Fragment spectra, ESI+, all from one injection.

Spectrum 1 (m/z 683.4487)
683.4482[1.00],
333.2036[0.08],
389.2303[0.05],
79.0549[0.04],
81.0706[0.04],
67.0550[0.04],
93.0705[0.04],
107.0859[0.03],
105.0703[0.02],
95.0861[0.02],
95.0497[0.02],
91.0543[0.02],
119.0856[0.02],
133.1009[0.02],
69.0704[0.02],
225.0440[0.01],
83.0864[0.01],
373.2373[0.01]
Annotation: Main product ions: 389.2303 C21H34NaO5+, 333.2036 C18H30NaO4+, 81.0706 C6H9+, 79.0549 C6H7+. Ion C39H64NaO8+, likely [M+Na]+ of C39H64O8; structure open. Estimated probability 0.91. Collision energy 27.5.

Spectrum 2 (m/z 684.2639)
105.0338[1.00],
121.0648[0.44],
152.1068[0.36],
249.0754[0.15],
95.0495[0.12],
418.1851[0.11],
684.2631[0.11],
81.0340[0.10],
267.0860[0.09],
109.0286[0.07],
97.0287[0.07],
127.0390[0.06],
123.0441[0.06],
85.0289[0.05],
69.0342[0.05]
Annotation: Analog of benzoylpaeoniflorin (CC12CC3(O)OC(O1)C1(COC(=O)c4ccccc4)C3CC21OC1OC(COC(=O)c2ccccc2)C(O)C(O)C1O); mass difference +99.0684, +C5H9NO. Formula C35H41NO13, [M+H]+. The scaffold is a hypothesis. Collision energy 27.5.

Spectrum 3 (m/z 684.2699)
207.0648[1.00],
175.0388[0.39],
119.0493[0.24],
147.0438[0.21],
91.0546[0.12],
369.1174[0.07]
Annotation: Ion C28H46NO18+, likely [M+NH4]+ of C28H42O18; structure open. Likely class: Fatty Acyls. Estimated probability 0.99. Collision energy 27.5.

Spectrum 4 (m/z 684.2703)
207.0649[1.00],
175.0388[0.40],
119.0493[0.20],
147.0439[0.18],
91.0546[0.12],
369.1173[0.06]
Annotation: Fragments: 369.1173 C17H21O9+, 207.0649 C11H11O4+, 175.0388 C10H7O3+, 147.0439 C9H7O2+, 119.0493 C8H7O+, 91.0546 C7H7+. Ion C28H46NO18+, likely [M+NH4]+ of C28H42O18; structure open. Likely class: Fatty Acyls. Estimated probability 0.99. Collision energy 27.5.

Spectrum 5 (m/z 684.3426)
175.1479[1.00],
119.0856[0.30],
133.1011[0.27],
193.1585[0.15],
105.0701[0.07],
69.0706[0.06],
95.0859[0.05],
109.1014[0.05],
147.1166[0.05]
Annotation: Fragments: 175.1479 C13H19+, 119.0856 C9H11+. Ion C30H54NO16+, likely [M+NH4]+ of C30H50O16; structure open. Likely class: Fatty Acyls. Estimated probability 0.96. Collision energy 27.5.

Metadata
Organism listed for the study: Aconitum carmichaelii
MS platform: Q Exactive
Dataset: Reference metabolome of Aconitum carmichaelii, several tissues, redundant spectra removed
